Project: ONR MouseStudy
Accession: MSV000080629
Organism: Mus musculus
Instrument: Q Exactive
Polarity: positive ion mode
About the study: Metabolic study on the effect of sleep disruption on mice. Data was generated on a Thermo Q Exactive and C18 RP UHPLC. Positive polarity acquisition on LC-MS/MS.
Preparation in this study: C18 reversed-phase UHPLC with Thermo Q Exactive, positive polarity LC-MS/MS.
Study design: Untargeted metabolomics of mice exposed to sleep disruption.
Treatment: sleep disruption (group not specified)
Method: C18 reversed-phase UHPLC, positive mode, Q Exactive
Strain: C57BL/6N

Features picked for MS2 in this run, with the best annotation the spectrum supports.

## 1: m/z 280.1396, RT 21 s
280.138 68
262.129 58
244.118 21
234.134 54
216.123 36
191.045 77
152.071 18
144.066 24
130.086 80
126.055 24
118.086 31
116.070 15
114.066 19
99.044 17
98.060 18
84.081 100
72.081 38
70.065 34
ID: Ion C11H22NO7+, likely [M+H]+ of C11H21NO7; structure open. Class: Carboxylic acids and derivatives.
Fragment ions: 70.065: C4H8N+ | 72.081: C4H10N+ | 84.081: C5H10N+ | 98.060: C5H8NO+ | 99.044: C5H7O2+ | 116.070: C5H10NO2+ | 118.086: C5H12NO2+ | 126.055: C6H8NO2+ | 130.086: C6H12NO2+ | 144.066: C6H10NO3+ | 152.071: C8H10NO2+ | 216.123: C10H18NO4+ loss of CH2O2 + H2O | 234.134: C10H20NO5+ loss of CH2O2 | 244.118: C11H18NO5+ loss of 2 H2O | 262.129: C11H20NO6+ loss of H2O | 280.138: C11H22NO7+ precursor
Possible structures for C11H21NO7 [M+H]+ (probability): N-(1-Deoxy-1-fructosyl)valine, CC(C)C(NCC1(O)OC(CO)C(O)C1O)C(=O)O (0.11) | CC(C)C(NCC(=O)C(O)C(O)C(O)CO)C(=O)O (0.08) | N-(1-deoxy-fructopyranos-1-yl)-valine betaine, CC(C)C(NCC1(O)OCC(O)C(O)C1O)C(=O)O (0.07) | not listed (0.74)

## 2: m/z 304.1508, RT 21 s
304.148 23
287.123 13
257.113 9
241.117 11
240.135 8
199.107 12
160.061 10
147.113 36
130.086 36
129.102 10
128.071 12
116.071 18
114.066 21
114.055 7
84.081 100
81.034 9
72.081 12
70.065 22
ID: Ion C12H22N3O6+, likely [M+H]+ of C12H21N3O6; structure open. Class: Carboxylic acids and derivatives.
Fragment ions: 70.065: C4H8N+ | 72.081: C4H10N+ | 81.034: C5H5O+ | 84.081: C5H10N+ | 114.055: C5H8NO2+ | 114.066: C4H8N3O+ | 116.071: C5H10NO2+ | 128.071: C6H10NO2+ | 129.102: C6H13N2O+ | 130.086: C6H12NO2+ | 147.113: C6H15N2O2+ | 160.061: C6H10NO4+ | 199.107: C9H15N2O3+ | 240.135: C11H18N3O3+ loss of CH2O2 + H2O | 241.117: C11H17N2O4+ loss of CH5NO2 | 257.113: C11H17N2O5+ loss of CH5NO | 287.123: C12H19N2O6+ loss of NH3 | 304.148: C12H22N3O6+ precursor

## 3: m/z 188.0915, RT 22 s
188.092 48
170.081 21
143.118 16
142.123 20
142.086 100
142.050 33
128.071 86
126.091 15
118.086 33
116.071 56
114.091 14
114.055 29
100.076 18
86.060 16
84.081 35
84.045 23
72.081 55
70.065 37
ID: Composition C8H14NO4+; not identified further.
Fragment ions: 70.065: C4H8N+ | 72.081: C4H10N+ | 84.045: C4H6NO+ | 84.081: C5H10N+ | 86.060: C4H8NO+ | 100.076: C5H10NO+ loss of C3H4O3 | 114.055: C5H8NO2+ loss of C3H6O2 | 114.091: C6H12NO+ loss of C2H2O3 | 116.071: C5H10NO2+ loss of C3H4O2 | 118.086: C5H12NO2+ loss of C3H2O2 | 126.091: C7H12NO+ loss of CH2O3 | 128.071: C6H10NO2+ loss of C2H4O2 | 142.050: C6H8NO3+ loss of C2H6O | 142.086: C7H12NO2+ loss of CH2O2 | 170.081: C8H12NO3+ loss of H2O | 188.092: C8H14NO4+ precursor

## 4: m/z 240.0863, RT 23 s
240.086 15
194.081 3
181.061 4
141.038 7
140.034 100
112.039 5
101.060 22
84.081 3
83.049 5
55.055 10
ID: Composition C11H14NO5+; not identified further. Class: Pyridines and derivatives.
Fragment ions: 55.055: C4H7+ | 83.049: C5H7O+ | 101.060: C5H9O2+ | 112.039: C5H6NO2+ | 140.034: C6H6NO3+ | 240.086: C11H14NO5+ precursor

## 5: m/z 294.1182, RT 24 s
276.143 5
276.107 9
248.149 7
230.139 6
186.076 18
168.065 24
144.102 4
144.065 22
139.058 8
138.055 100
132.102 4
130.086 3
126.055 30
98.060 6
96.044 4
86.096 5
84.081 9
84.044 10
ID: N-Acetylmuramic Acid, C11H19NO8, [M+H]+, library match (level 2). SMILES CC(O)=NC1C(O)OC(CO)C(O)C1OC(C)C(=O)O. (Organooxygen compounds).
Fragment ions: 84.044: C4H6NO+ | 96.044: C5H6NO+ | 98.060: C5H8NO+ | 126.055: C6H8NO2+ | 138.055: C7H8NO2+ | 144.065: C6H10NO3+ | 168.065: C8H10NO3+ | 186.076: C8H12NO4+ | 276.107: C11H18NO7+ loss of H2O

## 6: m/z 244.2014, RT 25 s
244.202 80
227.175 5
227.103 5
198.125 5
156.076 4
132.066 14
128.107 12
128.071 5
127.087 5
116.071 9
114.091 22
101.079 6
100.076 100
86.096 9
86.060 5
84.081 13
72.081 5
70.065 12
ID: Ion C12H26N3O2+, likely [M+H]+ of C12H25N3O2; structure open.
Fragment ions: 70.065: C4H8N+ | 72.081: C4H10N+ | 84.081: C5H10N+ | 86.060: C4H8NO+ | 86.096: C5H12N+ | 100.076: C5H10NO+ | 114.091: C6H12NO+ | 116.071: C5H10NO2+ | 127.087: C6H11N2O+ | 128.071: C6H10NO2+ | 128.107: C7H14NO+ | 227.175: C12H23N2O2+ loss of NH3 | 244.202: C12H26N3O2+ precursor
Possible structures for C12H25N3O2 [M+H]+ (probability): CCC(=O)NCCCCNCCCNC(C)=O (in silico) (0.06) | CC(=O)NCCCCCNCCCNC(C)=O (in silico) (0.06) | not listed (0.88)

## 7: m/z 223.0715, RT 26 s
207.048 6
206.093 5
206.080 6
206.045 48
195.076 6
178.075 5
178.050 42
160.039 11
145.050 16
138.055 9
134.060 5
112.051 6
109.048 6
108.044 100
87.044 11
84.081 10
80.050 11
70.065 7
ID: Ion C10H11N2O4+, likely [M+H]+ of C10H10N2O4; structure open.
Fragment ions: 70.065: C4H8N+ | 80.050: C5H6N+ | 87.044: C4H7O2+ | 108.044: C6H6NO+ | 134.060: C8H8NO+ loss of C2H3NO3 | 138.055: C7H8NO2+ loss of C3H3NO2 | 145.050: C6H9O4+ loss of C4H2N2 | 160.039: C9H6NO2+ loss of CH5NO2 | 178.050: C9H8NO3+ loss of CH3NO | 195.076: C9H11N2O3+ loss of CO | 206.045: C10H8NO4+ loss of NH3

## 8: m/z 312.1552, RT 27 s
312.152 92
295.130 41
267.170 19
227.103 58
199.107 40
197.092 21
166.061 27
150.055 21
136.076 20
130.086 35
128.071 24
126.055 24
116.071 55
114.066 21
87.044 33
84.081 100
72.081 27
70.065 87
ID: Not annotated.

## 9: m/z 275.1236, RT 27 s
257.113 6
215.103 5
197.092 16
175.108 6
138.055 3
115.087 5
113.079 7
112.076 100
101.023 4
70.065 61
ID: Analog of 2,5-Bis(acetylamino)pentanoic acid (CC(=O)NCCCC(NC(C)=O)C(=O)O); mass difference +58.0055, +C2H2O2. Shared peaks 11, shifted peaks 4. That gives C11H18N2O6 ([M+H]+). The link is tentative.
Fragment ions: 70.065: C4H8N+ | 112.076: C6H10NO+ | 115.087: C5H11N2O+ | 175.108: C7H15N2O3+ | 197.092: C9H13N2O3+ loss of C2H6O3 | 215.103: C9H15N2O4+ loss of C2H4O2 | 257.113: C11H17N2O5+ loss of H2O

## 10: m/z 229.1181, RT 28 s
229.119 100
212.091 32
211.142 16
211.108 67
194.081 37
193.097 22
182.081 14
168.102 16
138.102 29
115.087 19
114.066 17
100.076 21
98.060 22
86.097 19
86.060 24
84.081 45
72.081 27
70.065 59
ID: Composition C10H17N2O4+; not identified further.
Fragment ions: 70.065: C4H8N+ | 72.081: C4H10N+ | 84.081: C5H10N+ | 86.060: C4H8NO+ | 86.097: C5H12N+ | 98.060: C5H8NO+ | 100.076: C5H10NO+ | 115.087: C5H11N2O+ | 168.102: C9H14NO2+ loss of CH3NO2 | 182.081: C9H12NO3+ loss of CH5NO | 193.097: C10H13N2O2+ loss of 2 H2O | 194.081: C10H12NO3+ loss of H2O + NH3 | 211.108: C10H15N2O3+ loss of H2O | 229.119: C10H17N2O4+ precursor

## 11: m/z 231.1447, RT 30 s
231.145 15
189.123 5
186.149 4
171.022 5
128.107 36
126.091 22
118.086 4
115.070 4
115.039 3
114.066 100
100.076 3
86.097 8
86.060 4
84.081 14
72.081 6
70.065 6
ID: Ion C9H19N4O3+, likely [M+H]+ of C9H18N4O3; structure open. Class: Carboxylic acids and derivatives.
Fragment ions: 70.065: C4H8N+ | 72.081: C4H10N+ | 84.081: C5H10N+ | 86.097: C5H12N+ | 114.066: C4H8N3O+ | 126.091: C7H12NO+ | 128.107: C7H14NO+ | 189.123: C8H17N2O3+ loss of CH2N2 | 231.145: C9H19N4O3+ precursor
Possible structures for C9H18N4O3 [M+H]+ (probability): CC(C)C(NC(=O)CN(C)C(=N)N)C(=O)O (0.30) | CC(NC(=N)N)C(=O)NC(C(=O)O)C(C)C (in silico) (0.07) | not listed (0.63)

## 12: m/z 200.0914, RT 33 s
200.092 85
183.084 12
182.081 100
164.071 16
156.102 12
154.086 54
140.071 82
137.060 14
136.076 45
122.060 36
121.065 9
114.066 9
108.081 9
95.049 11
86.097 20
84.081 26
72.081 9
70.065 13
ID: Composition C9H14NO4+; not identified further.
Fragment ions: 70.065: C4H8N+ | 72.081: C4H10N+ | 84.081: C5H10N+ | 86.097: C5H12N+ | 95.049: C6H7O+ | 108.081: C7H10N+ loss of C2H4O4 | 121.065: C8H9O+ loss of CH5NO3 | 122.060: C7H8NO+ loss of C2H6O3 | 136.076: C8H10NO+ loss of CH2O2 + H2O | 137.060: C8H9O2+ loss of CH5NO2 | 140.071: C7H10NO2+ loss of C2H4O2 | 154.086: C8H12NO2+ loss of CH2O2 | 156.102: C8H14NO2+ loss of CO2 | 164.071: C9H10NO2+ loss of 2 H2O | 182.081: C9H12NO3+ loss of H2O | 200.092: C9H14NO4+ precursor

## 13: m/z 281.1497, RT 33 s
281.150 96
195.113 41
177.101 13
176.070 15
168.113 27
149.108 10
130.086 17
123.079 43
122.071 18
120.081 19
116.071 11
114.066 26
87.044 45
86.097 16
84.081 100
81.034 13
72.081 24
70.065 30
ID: Ion C14H21N2O4+, likely [M+H]+ of C14H20N2O4; structure open.
Fragment ions: 70.065: C4H8N+ | 72.081: C4H10N+ | 81.034: C5H5O+ | 84.081: C5H10N+ | 86.097: C5H12N+ | 87.044: C4H7O2+ | 116.071: C5H10NO2+ | 120.081: C8H10N+ | 130.086: C6H12NO2+ | 149.108: C9H13N2+ | 176.070: C10H10NO2+ | 177.101: C10H13N2O+ | 195.113: C10H15N2O2+ loss of C4H6O2 | 281.150: C14H21N2O4+ precursor

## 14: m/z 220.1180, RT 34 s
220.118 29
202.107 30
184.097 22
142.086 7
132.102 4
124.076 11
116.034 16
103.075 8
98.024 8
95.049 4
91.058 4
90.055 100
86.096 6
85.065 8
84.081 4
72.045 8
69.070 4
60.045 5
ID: [M+H]+, C9H17NO5, CC(C)(CO)C(O)C(=O)NCCC(=O)O, pantothenic acid [level 2]. Class: Organooxygen compounds.
Fragment ions: 69.070: C5H9+ | 72.045: C3H6NO+ | 85.065: C5H9O+ | 86.096: C5H12N+ | 90.055: C3H8NO2+ | 95.049: C6H7O+ | 98.024: C4H4NO2+ | 103.075: C5H11O2+ | 116.034: C4H6NO3+ | 124.076: C7H10NO+ loss of C2H8O4 | 142.086: C7H12NO2+ loss of C2H6O3 | 184.097: C9H14NO3+ loss of 2 H2O | 202.107: C9H16NO4+ loss of H2O | 220.118: C9H18NO5+ precursor

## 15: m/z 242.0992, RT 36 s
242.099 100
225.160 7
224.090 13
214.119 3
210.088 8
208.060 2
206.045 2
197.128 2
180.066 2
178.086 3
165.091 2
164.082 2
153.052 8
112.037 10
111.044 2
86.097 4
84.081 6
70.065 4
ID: Ion C9H17NNaO5+, likely [M+Na]+ of C9H17NO5; structure open.
Fragment ions: 70.065: C4H8N+ | 84.081: C5H10N+ | 86.097: C5H12N+ | 111.044: C6H7O2+ | 112.037: C3H7NNaO2+ | 153.052: C6H10NaO3+ loss of C3H7NO2 | 224.090: C9H15NNaO4+ loss of H2O | 242.099: C9H17NNaO5+ precursor
Possible structures for C9H17NO5 [M+Na]+ (probability): pantothenic acid, CC(C)(CO)C(O)C(=O)NCCC(=O)O (0.28) | not listed (0.72)

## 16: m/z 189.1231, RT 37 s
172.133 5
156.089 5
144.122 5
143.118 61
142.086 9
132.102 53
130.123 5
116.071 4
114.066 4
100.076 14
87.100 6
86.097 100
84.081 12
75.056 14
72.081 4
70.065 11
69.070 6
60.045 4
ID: Ion C8H17N2O3+, likely [M+H]+ of C8H16N2O3; structure open. Class: Carboxylic acids and derivatives.
Fragment ions: 60.045: C2H6NO+ | 69.070: C5H9+ | 70.065: C4H8N+ | 72.081: C4H10N+ | 75.056: C2H7N2O+ | 84.081: C5H10N+ | 86.097: C5H12N+ | 100.076: C5H10NO+ loss of C3H7NO2 | 116.071: C5H10NO2+ loss of C3H7NO | 130.123: C7H16NO+ loss of CHNO2 | 132.102: C6H14NO2+ loss of C2H3NO | 142.086: C7H12NO2+ loss of CH5NO | 143.118: C7H15N2O+ loss of CH2O2
Possible structures for C8H16N2O3 [M+H]+ (probability): Gly-Ile, CCC(C)C(NC(=O)CN)C(=O)O (0.15) | Gly-Leu, CC(C)CC(NC(=O)CN)C(=O)O (0.12) | not listed (0.73)

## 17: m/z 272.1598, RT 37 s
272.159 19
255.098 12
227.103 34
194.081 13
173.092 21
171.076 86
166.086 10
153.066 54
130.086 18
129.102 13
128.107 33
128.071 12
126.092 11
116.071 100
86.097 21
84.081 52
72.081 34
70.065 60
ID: Ion C12H22N3O4+, likely [M+H]+ of C12H21N3O4; structure open. Class: Carboxylic acids and derivatives.
Fragment ions: 70.065: C4H8N+ | 72.081: C4H10N+ | 84.081: C5H10N+ | 86.097: C5H12N+ | 116.071: C5H10NO2+ | 126.092: C7H12NO+ | 128.071: C6H10NO2+ | 128.107: C7H14NO+ | 129.102: C6H13N2O+ | 130.086: C6H12NO2+ | 153.066: C7H9N2O2+ | 166.086: C9H12NO2+ | 171.076: C7H11N2O3+ | 173.092: C7H13N2O3+ loss of C5H9NO | 194.081: C10H12NO3+ loss of C2H10N2O | 227.103: C10H15N2O4+ loss of C2H7N | 272.159: C12H22N3O4+ precursor
Possible structures for C12H21N3O4 [M+H]+ (probability): Gly-Val-Pro, CC(C)C(NC(=O)CN)C(=O)N1CCCC1C(=O)O (0.13) | CCC(C)C(NC(N)=O)C(=O)N1CCCC1C(=O)O (in silico) (0.04) | not listed (0.83)

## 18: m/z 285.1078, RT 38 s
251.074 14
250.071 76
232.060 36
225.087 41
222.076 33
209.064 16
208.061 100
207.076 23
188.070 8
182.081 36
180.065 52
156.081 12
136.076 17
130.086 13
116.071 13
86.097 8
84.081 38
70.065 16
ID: Composition C12H17N2O6+; not identified further.
Fragment ions: 70.065: C4H8N+ | 84.081: C5H10N+ | 86.097: C5H12N+ | 116.071: C5H10NO2+ | 130.086: C6H12NO2+ | 136.076: C8H10NO+ | 156.081: C11H10N+ | 180.065: C9H10NO3+ | 182.081: C9H12NO3+ | 188.070: C11H10NO2+ loss of CH7NO4 | 207.076: C10H11N2O3+ loss of C2H6O3 | 208.061: C10H10NO4+ loss of C2H7NO2 | 222.076: C11H12NO4+ loss of CH5NO2 | 225.087: C10H13N2O4+ loss of C2H4O2 | 232.060: C12H10NO4+ loss of 2 H2O + NH3 | 250.071: C12H12NO5+ loss of H2O + NH3

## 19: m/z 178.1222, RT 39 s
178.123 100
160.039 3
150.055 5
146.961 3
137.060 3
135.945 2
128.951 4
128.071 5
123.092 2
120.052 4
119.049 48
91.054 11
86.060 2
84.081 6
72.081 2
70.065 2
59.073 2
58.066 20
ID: Composition C11H16NO+; not identified further.
Fragment ions: 58.066: C3H8N+ | 70.065: C4H8N+ | 84.081: C5H10N+ loss of C6H6O | 86.060: C4H8NO+ loss of C7H8 | 91.054: C7H7+ loss of C4H9NO | 119.049: C8H7O+ loss of C3H9N | 178.123: C11H16NO+ precursor
Possible structures for C11H16NO [M]+ (probability): (2-formylphenyl)methyl-trimethylazanium, C[N+](C)(C)Cc1ccccc1C=O (0.38) | (3-formylphenyl)methyl-trimethylazanium, C[N+](C)(C)Cc1cccc(C=O)c1 (0.18) | trimethyl(phenacyl)azanium, C[N+](C)(C)CC(=O)c1ccccc1 (0.08) | (4-formylphenyl)methyl-trimethylazanium, C[N+](C)(C)Cc1ccc(C=O)cc1 (0.05) | not listed (0.31)

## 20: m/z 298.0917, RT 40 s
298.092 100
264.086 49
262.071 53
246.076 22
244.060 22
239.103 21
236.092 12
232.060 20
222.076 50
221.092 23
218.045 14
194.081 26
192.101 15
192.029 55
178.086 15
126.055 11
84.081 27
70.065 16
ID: Tentative composition C13H16NO7+.
Fragment ions: 70.065: C4H8N+ | 84.081: C5H10N+ | 126.055: C6H8NO2+ | 178.086: C10H12NO2+ | 192.029: C9H6NO4+ | 192.101: C11H14NO2+ | 194.081: C10H12NO3+ | 218.045: C11H8NO4+ loss of C2H8O3 | 222.076: C11H12NO4+ loss of C2H4O3 | 232.060: C12H10NO4+ loss of CH6O3 | 236.092: C12H14NO4+ loss of CH2O3 | 244.060: C13H10NO4+ loss of 3 H2O | 262.071: C13H12NO5+ loss of 2 H2O | 298.092: C13H16NO7+ precursor

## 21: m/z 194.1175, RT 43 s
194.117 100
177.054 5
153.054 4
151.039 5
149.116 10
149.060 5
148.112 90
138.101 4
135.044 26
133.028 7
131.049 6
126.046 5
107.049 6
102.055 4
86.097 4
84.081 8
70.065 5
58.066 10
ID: Ion C11H16NO2+, likely [M+H]+ of C11H15NO2; structure open. Class: Carboxylic acids and derivatives.
Fragment ions: 58.066: C3H8N+ | 70.065: C4H8N+ | 84.081: C5H10N+ | 86.097: C5H12N+ | 102.055: C4H8NO2+ loss of C7H8 | 107.049: C7H7O+ loss of C4H9NO | 131.049: C9H7O+ loss of C2H9NO | 135.044: C8H7O2+ loss of C3H9N | 148.112: C10H14N+ loss of CH2O2 | 149.060: C9H9O2+ loss of C2H7N | 194.117: C11H16NO2+ precursor
Possible structures for C11H15NO2 [M+H]+ (probability): N,N-Dimethyl-phenylalanine, CN(C)C(Cc1ccccc1)C(=O)O (0.27) | not listed (0.73)

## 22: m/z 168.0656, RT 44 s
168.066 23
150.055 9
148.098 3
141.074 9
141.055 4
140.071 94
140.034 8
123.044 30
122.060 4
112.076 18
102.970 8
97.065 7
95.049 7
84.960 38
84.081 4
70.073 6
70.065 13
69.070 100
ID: Composition C8H10NO3+; not identified further.
Fragment ions: 69.070: C5H9+ loss of C3HNO3 | 70.065: C4H8N+ loss of C4H2O3 | 84.081: C5H10N+ loss of C3O3 | 95.049: C6H7O+ loss of C2H3NO2 | 97.065: C6H9O+ loss of C2HNO2 | 112.076: C6H10NO+ loss of C2O2 | 122.060: C7H8NO+ loss of CH2O2 | 123.044: C7H7O2+ loss of CH3NO | 140.034: C6H6NO3+ loss of C2H4 | 140.071: C7H10NO2+ loss of CO | 141.055: C7H9O3+ loss of HCN | 150.055: C8H8NO2+ loss of H2O | 168.066: C8H10NO3+ precursor

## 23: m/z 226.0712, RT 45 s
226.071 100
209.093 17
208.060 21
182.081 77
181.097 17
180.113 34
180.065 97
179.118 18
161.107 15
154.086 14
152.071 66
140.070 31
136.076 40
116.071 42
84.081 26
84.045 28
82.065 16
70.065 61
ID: Ion C10H12NO5+, likely [M+H]+ of C10H11NO5; structure open.
Fragment ions: 70.065: C4H8N+ | 82.065: C5H8N+ | 84.045: C4H6NO+ | 136.076: C8H10NO+ loss of C2H2O4 | 140.070: C7H10NO2+ loss of C3H2O3 | 152.071: C8H10NO2+ loss of C2H2O3 | 154.086: C8H12NO2+ loss of C2O3 | 180.065: C9H10NO3+ loss of CH2O2 | 182.081: C9H12NO3+ loss of CO2 | 208.060: C10H10NO4+ loss of H2O | 226.071: C10H12NO5+ precursor

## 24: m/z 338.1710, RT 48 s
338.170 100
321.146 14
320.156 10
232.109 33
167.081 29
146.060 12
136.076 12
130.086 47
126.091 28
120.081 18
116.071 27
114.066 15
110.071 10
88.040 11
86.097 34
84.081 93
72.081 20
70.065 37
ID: Tentative composition C16H24N3O5+.
Fragment ions: 70.065: C4H8N+ | 72.081: C4H10N+ | 84.081: C5H10N+ | 86.097: C5H12N+ | 88.040: C3H6NO2+ | 110.071: C5H8N3+ | 114.066: C4H8N3O+ | 116.071: C5H10NO2+ | 120.081: C8H10N+ | 126.091: C7H12NO+ | 130.086: C6H12NO2+ | 136.076: C8H10NO+ | 146.060: C9H8NO+ | 167.081: C8H11N2O2+ | 232.109: C12H14N3O2+ | 321.146: C16H21N2O5+ loss of NH3 | 338.170: C16H24N3O5+ precursor

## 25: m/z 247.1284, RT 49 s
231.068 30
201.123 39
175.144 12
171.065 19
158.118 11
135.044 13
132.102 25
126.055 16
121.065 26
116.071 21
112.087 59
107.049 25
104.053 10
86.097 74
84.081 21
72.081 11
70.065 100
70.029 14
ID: Ion C10H19N2O5+, likely [M+H]+ of C10H18N2O5; structure open. Class: Carboxylic acids and derivatives.
Fragment ions: 70.029: C3H4NO+ | 70.065: C4H8N+ | 72.081: C4H10N+ | 84.081: C5H10N+ | 86.097: C5H12N+ | 107.049: C7H7O+ | 116.071: C5H10NO2+ | 121.065: C8H9O+ | 126.055: C6H8NO2+ | 132.102: C6H14NO2+ | 135.044: C8H7O2+ | 158.118: C8H16NO2+ loss of C2H3NO3 | 171.065: C8H11O4+ loss of C2H8N2O | 175.144: C8H19N2O2+ loss of C2O3 | 201.123: C9H17N2O3+ loss of CH2O2
Possible structures for C10H18N2O5 [M+H]+ (probability): Asp-Ile, CCC(C)C(NC(=O)C(N)CC(=O)O)C(=O)O (0.10) | aspartylleucine, CC(C)CC(NC(=O)C(N)CC(=O)O)C(=O)O (0.06) | not listed (0.84)

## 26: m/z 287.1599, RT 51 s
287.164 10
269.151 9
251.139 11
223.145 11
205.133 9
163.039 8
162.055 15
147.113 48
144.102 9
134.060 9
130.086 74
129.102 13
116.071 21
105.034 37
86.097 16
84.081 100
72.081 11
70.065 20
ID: Ion C13H23N2O5+, likely [M+H]+ of C13H22N2O5; structure open. Class: Carboxylic acids and derivatives.
Fragment ions: 70.065: C4H8N+ | 72.081: C4H10N+ | 84.081: C5H10N+ | 86.097: C5H12N+ | 105.034: C7H5O+ | 116.071: C5H10NO2+ | 129.102: C6H13N2O+ | 130.086: C6H12NO2+ | 134.060: C8H8NO+ | 144.102: C7H14NO2+ | 147.113: C6H15N2O2+ | 205.133: C12H17N2O+ loss of CH6O4 | 223.145: C12H19N2O2+ loss of CH2O2 + H2O | 251.139: C13H19N2O3+ loss of 2 H2O | 269.151: C13H21N2O4+ loss of H2O

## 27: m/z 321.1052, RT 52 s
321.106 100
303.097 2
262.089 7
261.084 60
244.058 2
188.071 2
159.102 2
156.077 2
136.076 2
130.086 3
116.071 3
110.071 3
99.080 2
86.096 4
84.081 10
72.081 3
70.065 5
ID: Composition C13H18N2NaO6+; not identified further. This ion alone may not settle the call.
Fragment ions: 70.065: C4H8N+ | 72.081: C4H10N+ | 84.081: C5H10N+ | 86.096: C5H12N+ | 116.071: C5H10NO2+ | 130.086: C6H12NO2+ | 261.084: C11H14N2NaO4+ loss of C2H4O2 | 321.106: C13H18N2NaO6+ precursor

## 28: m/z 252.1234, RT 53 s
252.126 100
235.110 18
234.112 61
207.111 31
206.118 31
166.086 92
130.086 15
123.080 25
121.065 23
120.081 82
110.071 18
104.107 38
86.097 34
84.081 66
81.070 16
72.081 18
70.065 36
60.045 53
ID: Unknown.

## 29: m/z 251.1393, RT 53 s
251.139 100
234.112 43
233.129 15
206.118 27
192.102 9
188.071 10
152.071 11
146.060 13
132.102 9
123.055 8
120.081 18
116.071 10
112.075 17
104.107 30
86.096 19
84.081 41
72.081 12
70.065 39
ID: Tentative composition C13H19N2O3+. This ion alone may not settle the call.
Fragment ions: 70.065: C4H8N+ | 72.081: C4H10N+ | 84.081: C5H10N+ | 86.096: C5H12N+ | 104.107: C5H14NO+ | 112.075: C6H10NO+ | 116.071: C5H10NO2+ | 120.081: C8H10N+ | 123.055: C6H7N2O+ | 132.102: C6H14NO2+ | 146.060: C9H8NO+ | 152.071: C8H10NO2+ loss of C5H9NO | 188.071: C11H10NO2+ loss of C2H9NO | 192.102: C11H14NO2+ loss of C2H5NO | 206.118: C12H16NO2+ loss of CH3NO | 233.129: C13H17N2O2+ loss of H2O | 234.112: C13H16NO3+ loss of NH3 | 251.139: C13H19N2O3+ precursor
